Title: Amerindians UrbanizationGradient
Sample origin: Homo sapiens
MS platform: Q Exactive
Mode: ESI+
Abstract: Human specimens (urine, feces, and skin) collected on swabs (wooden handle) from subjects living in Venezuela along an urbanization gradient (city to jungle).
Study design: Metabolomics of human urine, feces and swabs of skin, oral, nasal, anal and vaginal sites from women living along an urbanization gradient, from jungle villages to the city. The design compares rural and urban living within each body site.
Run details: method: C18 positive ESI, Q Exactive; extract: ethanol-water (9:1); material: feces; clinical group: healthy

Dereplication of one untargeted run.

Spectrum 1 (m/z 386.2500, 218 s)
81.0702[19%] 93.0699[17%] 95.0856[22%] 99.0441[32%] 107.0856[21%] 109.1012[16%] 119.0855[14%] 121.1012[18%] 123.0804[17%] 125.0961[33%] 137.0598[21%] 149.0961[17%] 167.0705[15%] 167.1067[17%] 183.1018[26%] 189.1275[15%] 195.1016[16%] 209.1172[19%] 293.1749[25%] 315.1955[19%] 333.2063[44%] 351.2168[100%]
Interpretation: C20H36NO6+; most likely C20H32O6 as [M+NH4]+. No structure assigned.
Peaks:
81.0702 = C6H9+
93.0699 = C7H9+
95.0856 = C7H11+
99.0441 = C5H7O2+
107.0856 = C8H11+
109.1012 = C8H13+
119.0855 = C9H11+
137.0598 = C8H9O2+
149.0961 = C10H13O+
167.0705 = C9H11O3+
167.1067 = C10H15O2+
183.1018 = C10H15O3+
189.1275 = C13H17O+
195.1016 = C11H15O3+
209.1172 = C12H17O3+
293.1749 = C17H25O4+ (C3H11NO2 lost)
315.1955 = C20H27O3+ (H9NO3 lost)
333.2063 = C20H29O4+ (2 H2O + NH3 lost)
351.2168 = C20H31O5+ (H2O + NH3 lost)

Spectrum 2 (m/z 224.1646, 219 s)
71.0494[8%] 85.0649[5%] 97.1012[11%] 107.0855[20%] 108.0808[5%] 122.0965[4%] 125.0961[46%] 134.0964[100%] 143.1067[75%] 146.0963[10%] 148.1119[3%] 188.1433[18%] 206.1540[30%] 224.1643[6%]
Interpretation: The ion is C13H22NO2+.
Peaks:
71.0494 = C4H7O+
85.0649 = C5H9O+
97.1012 = C7H13+
107.0855 = C8H11+
108.0808 = C7H10N+
122.0965 = C8H12N+
134.0964 = C9H12N+ (C4H10O2 lost)
143.1067 = C8H15O2+ (C5H7N lost)
146.0963 = C10H12N+ (C3H10O2 lost)
188.1433 = C13H18N+ (2 H2O lost)
206.1540 = C13H20NO+ (H2O lost)
224.1643 = C13H22NO2+ (precursor)

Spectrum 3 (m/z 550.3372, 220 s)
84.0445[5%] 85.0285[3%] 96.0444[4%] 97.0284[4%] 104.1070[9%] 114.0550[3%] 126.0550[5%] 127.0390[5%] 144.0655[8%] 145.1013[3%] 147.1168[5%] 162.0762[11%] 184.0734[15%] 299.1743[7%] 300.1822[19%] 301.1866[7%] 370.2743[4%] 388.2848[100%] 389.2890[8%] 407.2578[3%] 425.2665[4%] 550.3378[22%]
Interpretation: Level 4: C30H48NO8+.
Peaks:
84.0445 = C4H6NO+
96.0444 = C5H6NO+
97.0284 = C5H5O2+
104.1070 = C5H14NO+
126.0550 = C6H8NO2+
127.0390 = C6H7O3+
144.0655 = C6H10NO3+
162.0762 = C6H12NO4+
184.0734 = C9H12O4+•
300.1822 = C15H26NO5+
370.2743 = C24H36NO2+
388.2848 = C24H38NO3+
425.2665 = C27H37O4+
550.3378 = C30H48NO8+ (precursor)

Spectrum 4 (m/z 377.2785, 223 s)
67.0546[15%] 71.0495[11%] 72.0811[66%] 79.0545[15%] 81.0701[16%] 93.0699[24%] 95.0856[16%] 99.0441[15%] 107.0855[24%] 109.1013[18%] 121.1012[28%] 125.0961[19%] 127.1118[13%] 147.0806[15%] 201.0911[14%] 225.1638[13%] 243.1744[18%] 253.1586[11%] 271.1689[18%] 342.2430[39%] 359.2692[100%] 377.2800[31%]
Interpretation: C22H37N2O3+; most likely C22H36N2O3 as [M+H]+. No structure assigned.
Peaks:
67.0546 = C5H7+
71.0495 = C4H7O+
72.0811 = C4H10N+
79.0545 = C6H7+
81.0701 = C6H9+
93.0699 = C7H9+
95.0856 = C7H11+
99.0441 = C5H7O2+
107.0855 = C8H11+
109.1013 = C8H13+
127.1118 = C8H15O+
147.0806 = C10H11O+
201.0911 = C13H13O2+
243.1744 = C17H23O+
342.2430 = C22H32NO2+ (H2O + NH3 lost)
359.2692 = C22H35N2O2+ (H2O lost)
377.2800 = C22H37N2O3+ (precursor)

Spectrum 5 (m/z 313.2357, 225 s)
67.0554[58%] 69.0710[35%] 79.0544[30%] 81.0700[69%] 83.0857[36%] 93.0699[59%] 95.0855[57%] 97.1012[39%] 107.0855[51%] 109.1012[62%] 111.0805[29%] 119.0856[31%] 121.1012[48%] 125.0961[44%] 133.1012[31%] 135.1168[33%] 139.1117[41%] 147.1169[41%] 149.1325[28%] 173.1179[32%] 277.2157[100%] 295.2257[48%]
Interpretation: The ion is C18H33O4+.
Peaks:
69.0710 = C5H9+
79.0544 = C6H7+
81.0700 = C6H9+
83.0857 = C6H11+
93.0699 = C7H9+
95.0855 = C7H11+
97.1012 = C7H13+
107.0855 = C8H11+
109.1012 = C8H13+
111.0805 = C7H11O+
119.0856 = C9H11+
139.1117 = C9H15O+
149.1325 = C11H17+
173.1179 = C9H17O3+
277.2157 = C18H29O2+ (2 H2O lost)
295.2257 = C18H31O3+ (H2O lost)

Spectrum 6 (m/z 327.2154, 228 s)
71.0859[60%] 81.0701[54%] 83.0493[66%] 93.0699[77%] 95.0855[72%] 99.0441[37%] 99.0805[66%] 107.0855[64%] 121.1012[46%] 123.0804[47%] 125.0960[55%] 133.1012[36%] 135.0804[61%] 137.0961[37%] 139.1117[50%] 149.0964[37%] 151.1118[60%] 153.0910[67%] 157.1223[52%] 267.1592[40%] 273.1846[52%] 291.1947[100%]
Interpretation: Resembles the [M+H-H2O]+ spectrum of FA 18:2;O3 (m/z 311.2217); the precursor differs by +O. Ion formula C18H31O5+. Treat the relationship as a lead only.
Peaks:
81.0701 = C6H9+
83.0493 = C5H7O+
93.0699 = C7H9+
95.0855 = C7H11+
99.0441 = C5H7O2+
99.0805 = C6H11O+
107.0855 = C8H11+
135.0804 = C9H11O+
137.0961 = C9H13O+
139.1117 = C9H15O+
149.0964 = C10H13O+
151.1118 = C10H15O+
153.0910 = C9H13O2+
273.1846 = C18H25O2+ (3 H2O lost)
291.1947 = C18H27O3+ (2 H2O lost)

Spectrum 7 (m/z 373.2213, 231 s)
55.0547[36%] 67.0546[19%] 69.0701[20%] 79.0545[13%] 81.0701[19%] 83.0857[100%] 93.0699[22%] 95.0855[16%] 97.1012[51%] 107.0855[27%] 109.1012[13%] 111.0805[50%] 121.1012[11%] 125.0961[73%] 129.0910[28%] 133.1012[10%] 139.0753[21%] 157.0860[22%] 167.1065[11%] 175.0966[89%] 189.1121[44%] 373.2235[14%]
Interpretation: Ion formula probably C19H33O7+.
Peaks:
55.0547 = C4H7+
67.0546 = C5H7+
69.0701 = C5H9+
79.0545 = C6H7+
81.0701 = C6H9+
83.0857 = C6H11+
93.0699 = C7H9+
95.0855 = C7H11+
97.1012 = C7H13+
107.0855 = C8H11+
109.1012 = C8H13+
111.0805 = C7H11O+
129.0910 = C7H13O2+
139.0753 = C8H11O2+
157.0860 = C8H13O3+
167.1065 = C10H15O2+
175.0966 = C8H15O4+
189.1121 = C9H17O4+
373.2235 = C19H33O7+ (precursor)

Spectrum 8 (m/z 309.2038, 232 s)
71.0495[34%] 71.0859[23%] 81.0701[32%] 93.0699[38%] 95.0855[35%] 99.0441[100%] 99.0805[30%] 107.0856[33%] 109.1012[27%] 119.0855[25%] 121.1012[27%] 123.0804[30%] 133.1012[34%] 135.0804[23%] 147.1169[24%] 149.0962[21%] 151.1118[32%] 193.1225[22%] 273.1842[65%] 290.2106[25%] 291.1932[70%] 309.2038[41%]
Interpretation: The ion is C18H29O4+.
Peaks:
71.0495 = C4H7O+
71.0859 = C5H11+
81.0701 = C6H9+
93.0699 = C7H9+
95.0855 = C7H11+
99.0441 = C5H7O2+
99.0805 = C6H11O+
107.0856 = C8H11+
109.1012 = C8H13+
119.0855 = C9H11+
135.0804 = C9H11O+
149.0962 = C10H13O+
151.1118 = C10H15O+
193.1225 = C12H17O2+
273.1842 = C18H25O2+ (2 H2O lost)
309.2038 = C18H29O4+ (precursor)

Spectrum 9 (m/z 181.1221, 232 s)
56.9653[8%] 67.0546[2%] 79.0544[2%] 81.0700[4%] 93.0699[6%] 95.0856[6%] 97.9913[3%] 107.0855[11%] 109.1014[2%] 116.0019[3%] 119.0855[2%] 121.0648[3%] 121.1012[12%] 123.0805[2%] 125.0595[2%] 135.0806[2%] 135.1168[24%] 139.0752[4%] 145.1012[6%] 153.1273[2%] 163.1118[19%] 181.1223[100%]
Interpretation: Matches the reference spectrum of Dihydroactinidiolide. Formula C11H16O2, ion [M+H]+, structure CC1(C)CCCC2(C)OC(=O)C=C12. Compound class: Organoheterocyclic compounds / Benzofurans.
Peaks:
67.0546 = C5H7+
79.0544 = C6H7+
81.0700 = C6H9+
93.0699 = C7H9+ (C4H8O2 lost)
95.0856 = C7H11+ (C4H6O2 lost)
107.0855 = C8H11+ (C3H6O2 lost)
109.1014 = C8H13+ (C3H4O2 lost)
119.0855 = C9H11+ (C2H6O2 lost)
121.0648 = C8H9O+ (C3H8O lost)
125.0595 = C7H9O2+ (C4H8 lost)
139.0752 = C8H11O2+ (C3H6 lost)
153.1273 = C10H17O+ (CO lost)
163.1118 = C11H15O+ (H2O lost)
181.1223 = C11H17O2+ (precursor)

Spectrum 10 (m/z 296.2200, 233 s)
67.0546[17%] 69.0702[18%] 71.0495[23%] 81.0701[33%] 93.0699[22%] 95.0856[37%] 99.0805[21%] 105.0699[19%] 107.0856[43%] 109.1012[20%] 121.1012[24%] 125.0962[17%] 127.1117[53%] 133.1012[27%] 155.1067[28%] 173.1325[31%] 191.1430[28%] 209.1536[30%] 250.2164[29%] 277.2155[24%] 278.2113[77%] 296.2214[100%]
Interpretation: Ion formula probably C17H30NO3+.
Peaks:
67.0546 = C5H7+
69.0702 = C5H9+
71.0495 = C4H7O+
81.0701 = C6H9+
93.0699 = C7H9+
95.0856 = C7H11+
99.0805 = C6H11O+
105.0699 = C8H9+
107.0856 = C8H11+
109.1012 = C8H13+
127.1117 = C8H15O+
155.1067 = C9H15O2+
191.1430 = C13H19O+
209.1536 = C13H21O2+ (C4H9NO lost)
250.2164 = C16H28NO+ (CH2O2 lost)
278.2113 = C17H28NO2+ (H2O lost)
296.2214 = C17H30NO3+ (precursor)

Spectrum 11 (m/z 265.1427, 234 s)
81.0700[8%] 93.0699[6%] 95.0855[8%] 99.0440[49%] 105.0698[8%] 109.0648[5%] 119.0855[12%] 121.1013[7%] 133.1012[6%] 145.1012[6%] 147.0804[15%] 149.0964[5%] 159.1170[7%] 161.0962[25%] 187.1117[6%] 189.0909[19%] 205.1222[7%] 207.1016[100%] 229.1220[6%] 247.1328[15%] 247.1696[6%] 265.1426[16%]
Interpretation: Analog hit: Dihydroartemisinin | CC1CCC2C(C)C(O)OC3OC4(C)CCC1C32OO4 | [M+H-2H2O]+ | delta +15.9949 | +O. Ion formula C15H21O4+. The link is tentative.
Peaks:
81.0700 = C6H9+
93.0699 = C7H9+
95.0855 = C7H11+
99.0440 = C5H7O2+
105.0698 = C8H9+
109.0648 = C7H9O+
119.0855 = C9H11+
147.0804 = C10H11O+
149.0964 = C10H13O+
161.0962 = C11H13O+
187.1117 = C13H15O+ (C2H6O3 lost)
189.0909 = C12H13O2+ (C3H8O2 lost)
205.1222 = C13H17O2+ (C2H4O2 lost)
207.1016 = C12H15O3+ (C3H6O lost)
229.1220 = C15H17O2+ (2 H2O lost)
247.1328 = C15H19O3+ (H2O lost)
265.1426 = C15H21O4+ (precursor)

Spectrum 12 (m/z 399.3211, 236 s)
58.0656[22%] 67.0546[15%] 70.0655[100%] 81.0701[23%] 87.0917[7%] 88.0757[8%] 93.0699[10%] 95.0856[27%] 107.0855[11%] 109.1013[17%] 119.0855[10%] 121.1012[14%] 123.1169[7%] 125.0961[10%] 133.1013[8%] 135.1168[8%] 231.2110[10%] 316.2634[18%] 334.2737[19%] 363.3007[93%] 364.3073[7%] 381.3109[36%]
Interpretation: C22H43N2O4+; most likely C22H42N2O4 as [M+H]+. No structure assigned.
Peaks:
58.0656 = C3H8N+
67.0546 = C5H7+
70.0655 = C4H8N+
81.0701 = C6H9+
87.0917 = C4H11N2+
88.0757 = C4H10NO+
93.0699 = C7H9+
95.0856 = C7H11+
107.0855 = C8H11+
109.1013 = C8H13+
119.0855 = C9H11+
123.1169 = C9H15+
316.2634 = C21H34NO+ (CH9NO3 lost)
334.2737 = C21H36NO2+ (CH7NO2 lost)
363.3007 = C22H39N2O2+ (2 H2O lost)
381.3109 = C22H41N2O3+ (H2O lost)

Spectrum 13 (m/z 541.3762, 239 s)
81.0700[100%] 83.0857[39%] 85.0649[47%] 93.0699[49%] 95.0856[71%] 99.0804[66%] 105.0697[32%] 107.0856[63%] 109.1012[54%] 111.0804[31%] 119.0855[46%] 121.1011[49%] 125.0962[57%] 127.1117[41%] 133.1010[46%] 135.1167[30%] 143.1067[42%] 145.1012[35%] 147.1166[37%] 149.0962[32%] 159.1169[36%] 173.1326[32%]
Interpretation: Best formula C30H52O8 as [M+H]+; not identified further.
Peaks:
81.0700 = C6H9+
83.0857 = C6H11+
85.0649 = C5H9O+
93.0699 = C7H9+
95.0856 = C7H11+
99.0804 = C6H11O+
105.0697 = C8H9+
107.0856 = C8H11+
109.1012 = C8H13+
111.0804 = C7H11O+
119.0855 = C9H11+
127.1117 = C8H15O+
143.1067 = C8H15O2+
149.0962 = C10H13O+
159.1169 = C12H15+
173.1326 = C13H17+

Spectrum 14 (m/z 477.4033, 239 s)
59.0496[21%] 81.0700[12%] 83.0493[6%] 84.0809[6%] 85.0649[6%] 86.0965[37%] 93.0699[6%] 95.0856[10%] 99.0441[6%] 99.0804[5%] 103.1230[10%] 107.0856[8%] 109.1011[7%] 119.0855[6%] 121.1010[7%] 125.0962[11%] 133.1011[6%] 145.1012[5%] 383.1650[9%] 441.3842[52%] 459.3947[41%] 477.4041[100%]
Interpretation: C29H53N2O3+; most likely C29H52N2O3 as [M+H]+. No structure assigned. Class: Steroids and steroid derivatives.
Possible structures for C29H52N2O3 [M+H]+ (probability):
0.19 CC(CCC(=O)NCCCCCN)C1CCC2C3CC(O)C4CC(O)CCC4(C)C3CCC12C (in silico)
0.81 not listed
Peaks:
59.0496 = C3H7O+
81.0700 = C6H9+
83.0493 = C5H7O+
84.0809 = C5H10N+
85.0649 = C5H9O+
86.0965 = C5H12N+
93.0699 = C7H9+
95.0856 = C7H11+
99.0441 = C5H7O2+
99.0804 = C6H11O+
103.1230 = C5H15N2+
107.0856 = C8H11+
109.1011 = C8H13+
119.0855 = C9H11+
441.3842 = C29H49N2O+ (2 H2O lost)
459.3947 = C29H51N2O2+ (H2O lost)
477.4041 = C29H53N2O3+ (precursor)

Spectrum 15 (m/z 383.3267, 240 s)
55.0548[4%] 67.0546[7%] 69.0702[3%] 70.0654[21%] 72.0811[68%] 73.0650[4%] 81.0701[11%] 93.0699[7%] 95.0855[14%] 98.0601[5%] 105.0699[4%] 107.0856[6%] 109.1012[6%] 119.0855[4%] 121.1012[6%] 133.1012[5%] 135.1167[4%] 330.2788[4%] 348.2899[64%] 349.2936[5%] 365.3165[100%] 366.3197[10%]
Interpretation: C22H43N2O3+; most likely C22H42N2O3 as [M+H]+. No structure assigned.
Peaks:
55.0548 = C4H7+
67.0546 = C5H7+
70.0654 = C4H8N+
72.0811 = C4H10N+
73.0650 = C4H9O+
81.0701 = C6H9+
93.0699 = C7H9+
95.0855 = C7H11+
98.0601 = C5H8NO+
107.0856 = C8H11+
109.1012 = C8H13+
119.0855 = C9H11+
330.2788 = C22H36NO+ (2 H2O + NH3 lost)
348.2899 = C22H38NO2+ (H2O + NH3 lost)
365.3165 = C22H41N2O2+ (H2O lost)

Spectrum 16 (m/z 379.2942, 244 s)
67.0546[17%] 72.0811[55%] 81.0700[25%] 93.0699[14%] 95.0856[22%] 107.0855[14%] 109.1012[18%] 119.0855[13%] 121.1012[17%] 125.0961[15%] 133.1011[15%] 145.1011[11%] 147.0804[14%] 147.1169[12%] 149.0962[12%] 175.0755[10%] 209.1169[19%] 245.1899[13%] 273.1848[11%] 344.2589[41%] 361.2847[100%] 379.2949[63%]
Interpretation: Ion formula probably C22H39N2O3+.
Peaks:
67.0546 = C5H7+
72.0811 = C4H10N+
81.0700 = C6H9+
93.0699 = C7H9+
95.0856 = C7H11+
107.0855 = C8H11+
109.1012 = C8H13+
119.0855 = C9H11+
147.0804 = C10H11O+
149.0962 = C10H13O+
175.0755 = C11H11O2+
209.1169 = C12H17O3+
245.1899 = C17H25O+
344.2589 = C22H34NO2+ (H2O + NH3 lost)
361.2847 = C22H37N2O2+ (H2O lost)
379.2949 = C22H39N2O3+ (precursor)

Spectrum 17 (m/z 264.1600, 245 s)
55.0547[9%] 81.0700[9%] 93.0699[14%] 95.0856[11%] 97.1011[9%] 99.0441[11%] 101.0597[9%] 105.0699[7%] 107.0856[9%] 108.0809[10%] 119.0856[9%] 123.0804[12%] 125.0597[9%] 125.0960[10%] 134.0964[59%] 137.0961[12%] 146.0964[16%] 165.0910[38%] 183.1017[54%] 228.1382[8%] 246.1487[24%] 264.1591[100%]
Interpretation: The ion is C15H22NO3+.
Peaks:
55.0547 = C4H7+
81.0700 = C6H9+
93.0699 = C7H9+
95.0856 = C7H11+
97.1011 = C7H13+
99.0441 = C5H7O2+
101.0597 = C5H9O2+
105.0699 = C8H9+
107.0856 = C8H11+
108.0809 = C7H10N+
119.0856 = C9H11+
125.0597 = C7H9O2+
134.0964 = C9H12N+
137.0961 = C9H13O+
146.0964 = C10H12N+
165.0910 = C10H13O2+ (C5H9NO lost)
183.1017 = C10H15O3+ (C5H7N lost)
228.1382 = C15H18NO+ (2 H2O lost)
246.1487 = C15H20NO2+ (H2O lost)
264.1591 = C15H22NO3+ (precursor)

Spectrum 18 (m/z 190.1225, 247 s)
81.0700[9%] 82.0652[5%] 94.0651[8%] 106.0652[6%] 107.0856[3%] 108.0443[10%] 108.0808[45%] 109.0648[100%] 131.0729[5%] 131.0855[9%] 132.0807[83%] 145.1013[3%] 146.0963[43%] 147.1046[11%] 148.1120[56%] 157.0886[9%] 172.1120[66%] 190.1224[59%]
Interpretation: C12H16NO+; most likely C12H15NO as [M+H]+. No structure assigned.
Peaks:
81.0700 = C6H9+
82.0652 = C5H8N+
94.0651 = C6H8N+ (C6H8O lost)
106.0652 = C7H8N+ (C5H8O lost)
108.0443 = C6H6NO+ (C6H10 lost)
108.0808 = C7H10N+ (C5H6O lost)
109.0648 = C7H9O+ (C5H7N lost)
131.0855 = C10H11+ (C2H5NO lost)
132.0807 = C9H10N+ (C3H6O lost)
146.0963 = C10H12N+ (C2H4O lost)
147.1046 = C10H13N+•
148.1120 = C10H14N+ (C2H2O lost)
172.1120 = C12H14N+ (H2O lost)
190.1224 = C12H16NO+ (precursor)

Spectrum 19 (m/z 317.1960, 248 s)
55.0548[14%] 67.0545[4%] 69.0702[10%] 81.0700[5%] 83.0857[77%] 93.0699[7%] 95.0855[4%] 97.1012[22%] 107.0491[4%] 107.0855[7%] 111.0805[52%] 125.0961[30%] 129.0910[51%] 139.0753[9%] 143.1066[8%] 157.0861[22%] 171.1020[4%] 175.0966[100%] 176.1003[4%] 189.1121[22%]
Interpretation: C16H29O6+; most likely C16H28O6 as [M+H]+. No structure assigned.
Possible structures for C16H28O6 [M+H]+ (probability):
0.14 O=C(O)CCCCCCCOC(=O)CCCCCCC(=O)O (in silico)
0.04 CCC(CCCC(=O)O)COC(=O)CCCCCCC(=O)O (in silico)
0.82 not listed
Peaks:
55.0548 = C4H7+
69.0702 = C5H9+
81.0700 = C6H9+
83.0857 = C6H11+
93.0699 = C7H9+
95.0855 = C7H11+
97.1012 = C7H13+
107.0855 = C8H11+
111.0805 = C7H11O+
129.0910 = C7H13O2+
139.0753 = C8H11O2+
143.1066 = C8H15O2+
157.0861 = C8H13O3+
171.1020 = C9H15O3+
175.0966 = C8H15O4+
189.1121 = C9H17O4+

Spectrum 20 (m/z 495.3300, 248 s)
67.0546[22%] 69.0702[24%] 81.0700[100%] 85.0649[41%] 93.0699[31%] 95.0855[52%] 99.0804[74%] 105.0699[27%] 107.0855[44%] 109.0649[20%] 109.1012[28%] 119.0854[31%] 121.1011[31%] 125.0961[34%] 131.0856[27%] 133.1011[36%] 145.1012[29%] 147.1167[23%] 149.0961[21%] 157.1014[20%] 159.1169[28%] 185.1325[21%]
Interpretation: Level 3: related to the [M+H]+ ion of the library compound, CC(CC(O)C(C)(O)C1CCC2(O)C3=CC(=O)C4CC(O)C(O)CC4(C)C3CCC12C)C(C)(O)CO, with -O (-15.9949 Da). Ion C28H47O7+, neutral C28H46O7. The scaffold is a hypothesis.
Peaks:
67.0546 = C5H7+
69.0702 = C5H9+
81.0700 = C6H9+
85.0649 = C5H9O+
93.0699 = C7H9+
95.0855 = C7H11+
99.0804 = C6H11O+
105.0699 = C8H9+
107.0855 = C8H11+
109.1012 = C8H13+
119.0854 = C9H11+
131.0856 = C10H11+
149.0961 = C10H13O+
157.1014 = C12H13+
159.1169 = C12H15+

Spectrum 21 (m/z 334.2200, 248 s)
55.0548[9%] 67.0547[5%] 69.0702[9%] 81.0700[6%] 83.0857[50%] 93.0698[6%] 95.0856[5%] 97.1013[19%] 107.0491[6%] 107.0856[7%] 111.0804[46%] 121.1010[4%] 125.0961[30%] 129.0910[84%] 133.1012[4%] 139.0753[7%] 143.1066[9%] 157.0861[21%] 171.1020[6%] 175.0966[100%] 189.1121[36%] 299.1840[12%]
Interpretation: C16H32NO6+; most likely C16H28O6 as [M+NH4]+. No structure assigned.
Peaks:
55.0548 = C4H7+
67.0547 = C5H7+
69.0702 = C5H9+
81.0700 = C6H9+
83.0857 = C6H11+
93.0698 = C7H9+
95.0856 = C7H11+
97.1013 = C7H13+
107.0491 = C7H7O+
107.0856 = C8H11+
111.0804 = C7H11O+
129.0910 = C7H13O2+
139.0753 = C8H11O2+
143.1066 = C8H15O2+
157.0861 = C8H13O3+
171.1020 = C9H15O3+
175.0966 = C8H15O4+
189.1121 = C9H17O4+
299.1840 = C16H27O5+ (H2O + NH3 lost)

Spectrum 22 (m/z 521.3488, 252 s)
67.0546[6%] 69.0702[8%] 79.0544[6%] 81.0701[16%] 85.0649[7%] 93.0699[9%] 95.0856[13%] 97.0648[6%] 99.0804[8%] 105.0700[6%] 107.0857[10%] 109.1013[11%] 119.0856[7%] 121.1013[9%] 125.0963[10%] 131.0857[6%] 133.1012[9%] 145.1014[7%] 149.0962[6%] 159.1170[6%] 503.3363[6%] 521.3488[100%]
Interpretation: Ion formula probably C30H49O7+. This ion alone may not settle the call.
Peaks:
67.0546 = C5H7+
69.0702 = C5H9+
79.0544 = C6H7+
81.0701 = C6H9+
85.0649 = C5H9O+
93.0699 = C7H9+
95.0856 = C7H11+
97.0648 = C6H9O+
99.0804 = C6H11O+
105.0700 = C8H9+
107.0857 = C8H11+
109.1013 = C8H13+
119.0856 = C9H11+
131.0857 = C10H11+
149.0962 = C10H13O+
159.1170 = C12H15+
503.3363 = C30H47O6+ (H2O lost)
521.3488 = C30H49O7+ (precursor)

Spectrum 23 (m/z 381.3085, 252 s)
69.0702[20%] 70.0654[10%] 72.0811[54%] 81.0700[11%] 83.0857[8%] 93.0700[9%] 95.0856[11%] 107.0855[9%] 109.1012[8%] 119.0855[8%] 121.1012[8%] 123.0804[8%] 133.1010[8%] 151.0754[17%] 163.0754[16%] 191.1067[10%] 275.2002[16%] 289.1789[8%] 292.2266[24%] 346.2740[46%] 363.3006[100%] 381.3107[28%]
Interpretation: C22H41N2O3+; most likely C22H40N2O3 as [M+H]+. No structure assigned.
Peaks:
69.0702 = C5H9+
70.0654 = C4H8N+
72.0811 = C4H10N+
81.0700 = C6H9+
83.0857 = C6H11+
93.0700 = C7H9+
95.0856 = C7H11+
107.0855 = C8H11+
109.1012 = C8H13+
119.0855 = C9H11+
151.0754 = C9H11O2+
163.0754 = C10H11O2+
191.1067 = C12H15O2+
292.2266 = C18H30NO2+ (C4H11NO lost)
346.2740 = C22H36NO2+ (H2O + NH3 lost)
363.3006 = C22H39N2O2+ (H2O lost)
381.3107 = C22H41N2O3+ (precursor)

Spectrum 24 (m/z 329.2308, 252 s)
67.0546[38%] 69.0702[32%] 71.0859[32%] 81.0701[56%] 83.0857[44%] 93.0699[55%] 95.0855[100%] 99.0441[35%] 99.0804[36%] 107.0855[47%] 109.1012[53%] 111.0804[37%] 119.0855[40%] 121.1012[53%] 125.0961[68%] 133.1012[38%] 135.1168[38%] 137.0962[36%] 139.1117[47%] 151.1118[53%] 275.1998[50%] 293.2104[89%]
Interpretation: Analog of FA 18:2;O; mass difference +31.9898, +O2. That gives C18H32O5 ([M+H]+). The formula is firmer than the structure.
Peaks:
67.0546 = C5H7+
69.0702 = C5H9+
71.0859 = C5H11+
81.0701 = C6H9+
83.0857 = C6H11+
93.0699 = C7H9+
95.0855 = C7H11+
99.0441 = C5H7O2+
99.0804 = C6H11O+
107.0855 = C8H11+
109.1012 = C8H13+
111.0804 = C7H11O+
119.0855 = C9H11+
139.1117 = C9H15O+
275.1998 = C18H27O2+ (3 H2O lost)
293.2104 = C18H29O3+ (2 H2O lost)

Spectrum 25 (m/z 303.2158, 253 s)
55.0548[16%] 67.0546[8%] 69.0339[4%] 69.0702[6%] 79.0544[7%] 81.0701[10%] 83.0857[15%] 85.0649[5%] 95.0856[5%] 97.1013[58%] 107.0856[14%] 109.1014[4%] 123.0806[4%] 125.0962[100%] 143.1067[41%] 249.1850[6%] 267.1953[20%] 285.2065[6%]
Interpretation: C16H31O5+; most likely C16H30O5 as [M+H]+. No structure assigned.
Possible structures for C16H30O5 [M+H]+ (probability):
0.10 8-(8-hydroxyoctanoyloxy)octanoic acid, O=C(O)CCCCCCCOC(=O)CCCCCCCO
0.90 not listed
Peaks:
55.0548 = C4H7+
67.0546 = C5H7+
69.0339 = C4H5O+
69.0702 = C5H9+
79.0544 = C6H7+
81.0701 = C6H9+
83.0857 = C6H11+
85.0649 = C5H9O+
95.0856 = C7H11+
97.1013 = C7H13+
107.0856 = C8H11+
143.1067 = C8H15O2+
249.1850 = C16H25O2+ (3 H2O lost)
267.1953 = C16H27O3+ (2 H2O lost)
285.2065 = C16H29O4+ (H2O lost)
